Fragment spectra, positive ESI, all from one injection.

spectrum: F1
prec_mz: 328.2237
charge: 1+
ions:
  86.0953: 20  # C5H12N+
  104.0515: 7
  169.1335: 9  # C9H17N2O+ loss of C7H13NO3
  185.1644: 28  # C10H21N2O+ loss of C6H9NO3
  197.1276: 13  # C10H17N2O2+ loss of C6H13NO2
  213.1593: 11  # C11H21N2O2+ loss of C5H9NO2
  229.1548: 100  # C11H21N2O3+ loss of C5H9NO
  230.1585: 13
  231.1691: 6  # C11H23N2O3+ loss of C5H7NO
  328.2245: 26  # precursor
Call: C16H30N3O4+; most likely C16H29N3O4 as [M+H]+. No structure assigned. tR 128 s.
Candidates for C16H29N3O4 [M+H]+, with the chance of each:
  Diprotin B, CC(C)CC(NC(=O)C1CCCN1C(=O)C(N)C(C)C)C(=O)O: 44%
  CCC(C)C(NC(=O)C1CCCN1C(=O)C(N)C(C)C)C(=O)O: 30%
  not listed: 26%

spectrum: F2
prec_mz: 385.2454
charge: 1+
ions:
  86.0955: 28  # C5H12N+
  127.0857: 61  # C6H11N2O+
  155.0811: 100  # C7H11N2O2+
  156.0846: 9
  215.1390: 85  # C10H19N2O3+ loss of C8H14N2O2
  216.1417: 9
  240.1713: 32
  268.1657: 46  # C13H22N3O3+ loss of C5H11NO2
  272.1607: 30
  385.2448: 22  # precursor
Call: C18H33N4O5+; most likely C18H32N4O5 as [M+H]+. No structure assigned. tR 133 s.

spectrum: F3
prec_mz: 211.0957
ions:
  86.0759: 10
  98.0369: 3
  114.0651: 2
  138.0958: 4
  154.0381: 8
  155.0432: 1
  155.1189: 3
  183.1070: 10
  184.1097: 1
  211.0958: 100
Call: No confident match or formula. tR 144 s.

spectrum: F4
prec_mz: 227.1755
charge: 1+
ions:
  86.0953: 55  # C5H12N+ loss of C7H11NO2
  87.0988: 2
  114.0904: 15  # C6H12NO+ loss of C6H11NO
  154.1600: 11
  155.1664: 2
  181.0978: 2
  182.0856: 2
  182.1536: 11  # C11H20NO+ loss of CH3NO
  199.1806: 8  # C11H23N2O+ loss of CO
  227.1752: 100  # precursor
Call: C12H23N2O2+; most likely C12H22N2O2 as [M+H]+. No structure assigned. tR 169 s.
Candidates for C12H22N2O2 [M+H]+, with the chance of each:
  Cyclo(L-leucyl-leucyl), CC(C)CC1NC(=O)C(CC(C)C)NC1=O: 51%
  Cyclo-(Leu-Ile), CCC(C)C1N=C(O)C(CC(C)C)N=C1O: 4%
  not listed: 45%

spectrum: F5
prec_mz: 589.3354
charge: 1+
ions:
  151.0493: 28  # C7H7N2O2+
  152.0345: 8  # C7H6NO3+
  163.0495: 15  # C8H7N2O2+
  184.0749: 21  # C12H10NO+
  219.1122: 20  # C12H15N2O2+
  229.1546: 23  # C11H21N2O3+
  236.1391: 34
  264.1343: 28
  326.2075: 100
  327.2102: 17
Call: C29H45N6O7+; most likely C29H44N6O7 as [M+H]+. No structure assigned. tR 181 s.

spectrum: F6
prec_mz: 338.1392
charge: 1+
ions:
  116.0694: 24  # C5H10NO2+
  120.0791: 34  # C8H10N+
  130.0633: 33  # C9H8N+
  146.0607: 13  # C9H8NO+ loss of C11H12O3
  260.1090: 18
  268.1305: 19  # C17H18NO2+ loss of C3H2O2
  274.1226: 34  # C19H16NO+ loss of CH2O2 + H2O
  320.1265: 100  # C20H18NO3+ loss of H2O
  321.1345: 18
  338.1360: 48  # precursor
Call: The ion is C20H20NO4+. tR 186 s.

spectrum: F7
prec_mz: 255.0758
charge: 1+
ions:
  154.0627: 16  # C11H8N+ loss of C3H3NO3
  155.0607: 5  # C10H7N2+ loss of C4H4O3
  179.0565: 4
  181.0760: 66  # C12H9N2+ loss of C2H2O3
  209.0717: 21  # C13H9N2O+ loss of CH2O2
  227.0815: 80  # C13H11N2O2+ loss of CO
  228.0837: 8
  237.0656: 21  # C14H9N2O2+ loss of H2O
  238.0678: 5
  255.0757: 100  # precursor
Call: The ion is C14H11N2O3+. tR 189 s.

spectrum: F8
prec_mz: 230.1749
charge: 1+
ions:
  86.0950: 67  # C5H12N+ loss of C7H12O3
  87.0996: 5
  99.0798: 22  # C6H11O+ loss of C6H13NO2
  132.1007: 100  # C6H14NO2+ loss of C6H10O
  133.1056: 4
  181.0959: 5
  184.1666: 8  # C11H22NO+ loss of CH2O2
  212.1626: 3
Call: C12H24NO3+; most likely C12H23NO3 as [M+H]+. No structure assigned. tR 191 s.

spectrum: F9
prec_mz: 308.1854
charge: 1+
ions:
  119.0495: 8  # C8H7O+ loss of C9H19NO3
  123.0431: 7  # C7H7O2+ loss of C10H19NO2
  127.1097: 9  # C8H15O+ loss of C9H11NO3
  136.0750: 84  # C8H10NO+ tyrosine immonium
  137.0769: 4
  147.0436: 6  # C9H7O2+ loss of C8H19NO2
  165.0527: 31  # C9H9O3+ loss of C8H17NO
  182.0802: 100  # C9H12NO3+ loss of C8H14O
  183.0853: 14
  262.1804: 5  # C16H24NO2+ loss of CH2O2
Call: [M+H]+ of Tyr-C8:0 (C17H25NO4); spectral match. CCCCCCCC(=O)NC(Cc1ccc(O)cc1)C(=O)O Isomers are not excluded. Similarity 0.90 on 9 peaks. tR 193 s.

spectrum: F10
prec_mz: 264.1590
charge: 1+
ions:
  99.0785: 10  # C6H11O+ loss of C9H11NO2
  120.0798: 87  # C8H10N+ phenylalanine immonium
  121.0819: 11
  149.0583: 2  # C9H9O2+ loss of C6H13NO
  166.0857: 100  # C9H12NO2+ loss of C6H10O
  167.0887: 9
  218.1576: 2
Call: Putatively Phe-C6:0 (C15H21NO3, [M+H]+): CCCCCC(=O)NC(Cc1ccccc1)C(=O)O. tR 194 s.

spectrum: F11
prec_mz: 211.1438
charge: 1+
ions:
  86.0949: 14  # C5H12N+ loss of C6H7NO2
  95.0625: 1
  98.0587: 6  # C5H8NO+ loss of C6H11NO
  127.0860: 2  # C6H11N2O+ loss of C5H8O
  134.0951: 1  # C9H12N+ loss of C2H7NO2
  154.0722: 3
  183.1487: 4  # C10H19N2O+ loss of CO
  194.1153: 2  # C11H16NO2+ loss of NH3
  203.0265: 1
  211.1440: 100  # precursor
Call: The ion is C11H19N2O2+. Class: Carboxylic acids and derivatives. tR 194 s.

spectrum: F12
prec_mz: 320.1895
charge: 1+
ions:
  86.0948: 13  # C5H12N+
  116.0696: 72  # C5H10NO2+
  166.0527: 78  # C5H12NO3S+ loss of C10H18O
  174.0643: 16
  192.0760: 66
  220.0722: 21
  256.1906: 76  # C14H26NO3+ loss of CH4OS
  287.1515: 100
  288.1504: 13
  315.1449: 56
Call: C15H30NO4S+; most likely C15H29NO4S as [M+H]+. No structure assigned. tR 197 s.
Candidates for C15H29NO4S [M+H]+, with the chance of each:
  2-(decanoylamino)-4-methylsulfinylbutanoic acid, CCCCCCCCCC(=O)NC(CCS(C)=O)C(=O)O (in silico): 10%
  not listed: 90%

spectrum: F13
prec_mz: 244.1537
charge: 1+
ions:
  85.0641: 33  # C5H9O+ loss of C7H13NO3
  86.0953: 96  # C5H12N+ loss of C7H10O4
  113.0587: 100  # C6H9O2+ loss of C6H13NO2
  120.0790: 22  # C8H10N+ loss of C4H12O4
  121.0764: 18
  132.1001: 43  # C6H14NO2+ loss of C6H8O2
  154.0738: 15
  198.1483: 40  # C11H20NO2+ loss of CH2O2
  199.1503: 18
  202.1397: 12
Call: The ion is C12H22NO4+. tR 203 s.

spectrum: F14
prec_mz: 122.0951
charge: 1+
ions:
  79.0541: 12  # C6H7+ loss of C2H5N
  95.0474: 6
  103.0539: 7
  105.0676: 100  # C8H9+ loss of NH3
  106.0726: 23
  122.0965: 18  # precursor
Call: The ion is C8H12N+. tR 208 s.

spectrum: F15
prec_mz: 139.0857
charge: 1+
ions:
  93.0001: 3
  94.0646: 2  # C6H8N+ loss of CH3NO
  96.0668: 5
  109.0751: 16  # C6H9N2+ loss of CH2O
  110.0568: 3
  110.0829: 4
  120.0472: 3
  121.0752: 33  # C7H9N2+ loss of H2O
  122.0783: 2
  139.0867: 100  # precursor
Call: C7H11N2O+; most likely C7H10N2O as [M+H]+. No structure assigned. tR 210 s.
Candidates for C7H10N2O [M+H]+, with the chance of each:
  2-(3-methylpyrazin-2-yl)ethanol, Cc1nccnc1CCO: 23%
  2-(6-methylpyrazin-2-yl)ethanol, Cc1cncc(CCO)n1: 21%
  2-(5-methylpyrazin-2-yl)ethanol, Cc1cnc(CCO)cn1: 5%
  3-(2-methyl-1H-imidazol-5-yl)prop-2-en-1-ol, Cc1ncc(C=CCO)[nH]1: 3%
  not listed: 48%

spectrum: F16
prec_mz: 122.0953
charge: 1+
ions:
  79.0528: 5  # C6H7+ loss of C2H5N
  94.0619: 3
  103.0505: 3
  105.0689: 100  # C8H9+ loss of NH3
  106.0707: 3
  122.0945: 14  # precursor
Call: The ion is C8H12N+. tR 210 s.

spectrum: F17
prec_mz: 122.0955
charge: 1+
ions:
  79.0552: 8  # C6H7+ loss of C2H5N
  103.0525: 8
  105.0326: 8
  105.0688: 100  # C8H9+ loss of NH3
  105.9110: 4
  106.0632: 14  # C7H8N+ loss of CH4
  122.0938: 42
Call: Best structure, with high confidence: Phenethylamine, NCCc1ccccc1 (C8H11N, [M+H]+). tR 218 s.
Candidates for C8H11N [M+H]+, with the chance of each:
  Phenethylamine, NCCc1ccccc1: 90%
  not listed: 10%

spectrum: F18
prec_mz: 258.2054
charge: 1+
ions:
  86.0948: 90  # C5H12N+ loss of C9H16O3
  109.0974: 4
  127.1118: 24  # C8H15O+ loss of C6H13NO2
  128.1160: 4
  132.1004: 100  # C6H14NO2+ loss of C8H14O
  133.1071: 5
  152.0609: 4
  197.0525: 3
  212.0857: 3
  212.1989: 7  # C13H26NO+ loss of CH2O2
Call: C14H28NO3+; most likely C14H27NO3 as [M+H]+. No structure assigned. tR 224 s.
Candidates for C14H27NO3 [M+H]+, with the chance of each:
  Leu-C8:0, CCCCCCCC(=O)NC(CC(C)C)C(=O)O: 14%
  3-methyl-2-(octanoylamino)pentanoic acid, CCCCCCCC(=O)NC(C(=O)O)C(C)CC (in silico): 6%
  not listed: 80%

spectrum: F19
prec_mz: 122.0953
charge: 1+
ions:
  79.0531: 3
  80.0385: 4
  80.0522: 9
  81.0560: 5
  104.0077: 4
  105.0695: 100  # C8H9+ loss of NH3
  106.0758: 11
  122.0954: 33  # precursor
Call: The ion is C8H12N+. Class: Benzene and substituted derivatives. tR 224 s.

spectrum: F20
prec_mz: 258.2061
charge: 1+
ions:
  86.0951: 52  # C5H12N+ loss of C9H16O3
  87.0976: 2
  127.1100: 15  # C8H15O+ loss of C6H13NO2
  128.1158: 2
  132.1010: 100  # C6H14NO2+ loss of C8H14O
  133.1045: 7
  212.1995: 7  # C13H26NO+ loss of CH2O2
  258.2060: 4  # precursor
Call: C14H28NO3+; most likely C14H27NO3 as [M+H]+. No structure assigned. tR 224 s.
Candidates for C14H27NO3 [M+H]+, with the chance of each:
  Leu-C8:0, CCCCCCCC(=O)NC(CC(C)C)C(=O)O: 14%
  3-methyl-2-(octanoylamino)pentanoic acid, CCCCCCCC(=O)NC(C(=O)O)C(C)CC (in silico): 6%
  not listed: 80%

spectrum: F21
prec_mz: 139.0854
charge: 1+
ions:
  95.0583: 3  # C5H7N2+ loss of C2H4O
  109.0752: 25  # C6H9N2+ loss of CH2O
  110.0593: 2  # C6H8NO+ loss of CH3N
  111.0423: 2
  121.0743: 55  # C7H9N2+ loss of H2O
  124.9600: 4
  139.0847: 100  # precursor
Call: C7H11N2O+; most likely C7H10N2O as [M+H]+. No structure assigned. tR 241 s.
Candidates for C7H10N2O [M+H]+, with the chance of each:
  2-(3-methylpyrazin-2-yl)ethanol, Cc1nccnc1CCO: 23%
  2-(6-methylpyrazin-2-yl)ethanol, Cc1cncc(CCO)n1: 21%
  2-(5-methylpyrazin-2-yl)ethanol, Cc1cnc(CCO)cn1: 5%
  3-(2-methyl-1H-imidazol-5-yl)prop-2-en-1-ol, Cc1ncc(C=CCO)[nH]1: 3%
  not listed: 48%

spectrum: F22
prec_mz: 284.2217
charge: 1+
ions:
  86.0947: 61  # C5H12N+ loss of C11H18O3
  93.0614: 6
  132.1022: 100  # C6H14NO2+ loss of C10H16O
  133.1043: 7
  135.0088: 5
  135.1141: 21
  156.0602: 6
  182.8071: 7
  191.1710: 7
  284.2203: 8  # precursor
Call: C16H30NO3+; most likely C16H29NO3 as [M+H]+. No structure assigned. Class: Carboxylic acids and derivatives. tR 244 s.

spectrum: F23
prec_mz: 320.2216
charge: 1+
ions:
  85.1009: 5  # C6H13+
  95.0853: 4  # C7H11+
  120.0794: 88  # C8H10N+ phenylalanine immonium
  121.0831: 8
  149.0604: 4
  155.1423: 11  # C10H19O+ loss of C9H11NO2
  166.0853: 100  # C9H12NO2+ loss of C10H18O
  167.0905: 11
  197.1346: 2
Call: Neutral formula C19H29NO3 ([M+H]+); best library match Phe-C10:0, SMILES CCCCCCCCCC(=O)NC(Cc1ccccc1)C(=O)O. Isomers are not excluded. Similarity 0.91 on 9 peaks. tR 268 s.

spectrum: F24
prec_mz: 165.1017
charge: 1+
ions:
  86.0562: 9
  106.0375: 9
  120.0800: 100  # C8H10N+ loss of CH3NO
  122.0898: 14
  124.0889: 11
  130.0747: 17
  138.9887: 19
  149.0722: 9
  162.0056: 9
  165.1010: 86  # precursor
Call: C9H13N2O+; most likely C9H12N2O as [M+H]+. No structure assigned. tR 268 s.
Candidates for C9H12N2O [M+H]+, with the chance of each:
  NC(=O)C(N)Cc1ccccc1: 21%
  2-amino-2-phenylpropanamide, CC(N)(C(N)=O)c1ccccc1: 4%
  not listed: 75%

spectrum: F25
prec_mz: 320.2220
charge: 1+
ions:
  93.0677: 3  # C7H9+
  95.0837: 3  # C7H11+
  103.0541: 3  # C8H7+
  120.0799: 100  # C8H10N+ phenylalanine immonium
  121.0847: 6
  149.0591: 5  # C9H9O2+ loss of C10H21NO
  155.1423: 9  # C10H19O+ loss of C9H11NO2
  166.0861: 97  # C9H12NO2+ loss of C10H18O
  167.0901: 12
  320.2253: 3
Call: [M+H]+ of Phe-C10:0 (C19H29NO3); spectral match. CCCCCCCCCC(=O)NC(Cc1ccccc1)C(=O)O. tR 270 s.

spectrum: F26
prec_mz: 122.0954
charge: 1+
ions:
  79.0506: 6
  105.0689: 100  # C8H9+ loss of NH3
  106.0707: 13
  122.0946: 29  # precursor
Call: The ion is C8H12N+. tR 319 s.

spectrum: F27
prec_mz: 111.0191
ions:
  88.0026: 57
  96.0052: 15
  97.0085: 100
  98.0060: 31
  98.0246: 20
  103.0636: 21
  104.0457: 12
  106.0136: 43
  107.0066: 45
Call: No annotation. tR 320 s.

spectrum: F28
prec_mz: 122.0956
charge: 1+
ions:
  79.0520: 12  # C6H7+ loss of C2H5N
  105.0282: 5
  105.0680: 100  # C8H9+ loss of NH3
  107.0239: 8
  122.0960: 29  # precursor
Call: The ion is C8H12N+. tR 321 s.

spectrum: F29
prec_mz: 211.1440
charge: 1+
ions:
  80.0492: 2  # C5H6N+ loss of C6H13NO2
  86.0957: 19  # C5H12N+ loss of C6H7NO2
  98.0605: 5  # C5H8NO+ loss of C6H11NO
  126.1280: 1  # C8H16N+ loss of C3H3NO2
  137.0618: 2
  138.1211: 2
  149.0094: 2
  154.0709: 3
  183.1461: 5  # C10H19N2O+ loss of CO
  211.1446: 100  # precursor
Call: The ion is C11H19N2O2+. tR 342 s.
Candidates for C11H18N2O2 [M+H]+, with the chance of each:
  Cyclo(proline-leucine), CC(C)CC1NC(=O)C2CCCN2C1=O: 6%
  CCCCC1NC(=O)C2CCCN2C1=O: 4%
  not listed: 90%

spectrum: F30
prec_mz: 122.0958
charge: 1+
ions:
  79.0529: 12  # C6H7+ loss of C2H5N
  103.0530: 13
  105.0686: 100  # C8H9+ loss of NH3
  106.0701: 7
  122.0971: 14  # precursor
Call: The ion is C8H12N+. Class: Benzene and substituted derivatives. tR 352 s.

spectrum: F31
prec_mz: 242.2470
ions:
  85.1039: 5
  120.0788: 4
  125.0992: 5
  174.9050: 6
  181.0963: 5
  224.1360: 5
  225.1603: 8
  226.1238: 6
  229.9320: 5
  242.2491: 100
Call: No annotation. tR 359 s.

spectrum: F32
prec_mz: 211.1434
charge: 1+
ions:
  86.0952: 18  # C5H12N+ loss of C6H7NO2
  98.0576: 6
  99.0492: 2
  114.0887: 4
  123.0887: 2
  154.0735: 7
  167.1539: 3  # C10H19N2+ loss of CO2
  183.1495: 2  # C10H19N2O+ loss of CO
  185.1545: 3
  211.1436: 100  # precursor
Call: The ion is C11H19N2O2+. tR 383 s.
Candidates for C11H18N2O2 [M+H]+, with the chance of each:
  Cyclo(proline-leucine), CC(C)CC1NC(=O)C2CCCN2C1=O: 24%
  CCCCC1NC(=O)C2CCCN2C1=O: 13%
  not listed: 63%

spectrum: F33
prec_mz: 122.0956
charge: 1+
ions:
  77.0332: 4
  79.0527: 9  # C6H7+ loss of C2H5N
  79.0685: 5
  103.0563: 6
  105.0689: 100  # C8H9+ loss of NH3
  106.0726: 25
  122.0954: 29  # precursor
Call: The ion is C8H12N+. tR 384 s.

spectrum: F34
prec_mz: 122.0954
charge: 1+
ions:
  79.0515: 4
  89.0009: 4
  90.9325: 4
  95.0450: 4
  98.0050: 3
  105.0686: 100  # C8H9+ loss of NH3
  106.0697: 4
  122.0932: 35
Call: The ion is C8H12N+. Class: Benzene and substituted derivatives. tR 388 s.

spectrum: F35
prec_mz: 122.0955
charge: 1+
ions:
  79.0522: 4
  95.0464: 3
  96.0446: 3
  98.0078: 3
  103.0525: 11
  105.0689: 100  # C8H9+ loss of NH3
  106.0743: 7
  107.0565: 3
  108.0083: 4
  122.0956: 21  # precursor
Call: The ion is C8H12N+. Class: Benzene and substituted derivatives. tR 397 s.

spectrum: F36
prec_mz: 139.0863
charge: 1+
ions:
  98.9892: 5
  111.0585: 8
  121.0747: 39  # C7H9N2+ loss of H2O
  122.0723: 7
  139.0854: 100  # precursor
Call: C7H11N2O+; most likely C7H10N2O as [M+H]+. No structure assigned. tR 401 s.
Candidates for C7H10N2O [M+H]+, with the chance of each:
  (5-cyclopropyl-1H-imidazol-2-yl)methanol, OCc1ncc(C2CC2)[nH]1: 10%
  3-methyl-6,7-dihydro-5H-pyrrolo[1,2-a]imidazol-7-ol, Cc1cnc2n1CCC2O: 5%
  (4-amino-5-methyl-3-pyridinyl)methanol, Cc1cncc(CO)c1N: 5%
  5,6,7,8-tetrahydroimidazo[1,2-a]pyridin-7-ol, OC1CCn2ccnc2C1: 3%
  not listed: 77%

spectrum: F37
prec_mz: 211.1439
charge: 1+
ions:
  86.0953: 22  # C5H12N+ loss of C6H7NO2
  98.0576: 6
  127.0637: 2
  138.1340: 4
  140.1420: 3  # C9H18N+ loss of C2HNO2
  166.1207: 3  # C10H16NO+ loss of CH3NO
  183.1464: 8  # C10H19N2O+ loss of CO
  184.0999: 2
  195.1188: 3
  211.1433: 100  # precursor
Call: The ion is C11H19N2O2+. tR 404 s.
Candidates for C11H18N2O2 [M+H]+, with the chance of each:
  Cyclo(proline-leucine), CC(C)CC1NC(=O)C2CCCN2C1=O: 10%
  CCCCC1NC(=O)C2CCCN2C1=O: 5%
  not listed: 85%

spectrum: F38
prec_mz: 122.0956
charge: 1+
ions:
  98.0064: 3
  105.0696: 100  # C8H9+ loss of NH3
  106.0694: 5
  122.0948: 19  # precursor
Call: The ion is C8H12N+. tR 405 s.

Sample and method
Organism or sample type: Staphylococcus epidermidis
Instrument: maXis 4G
Preparation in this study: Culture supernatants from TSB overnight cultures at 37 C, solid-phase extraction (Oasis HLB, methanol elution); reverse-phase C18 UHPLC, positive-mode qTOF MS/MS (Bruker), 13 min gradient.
Material: culture supernatant
Extract: solid-phase extraction, methanol eluate
Medium: tryptic soy broth
Study: AMG Bloom Attack
Repository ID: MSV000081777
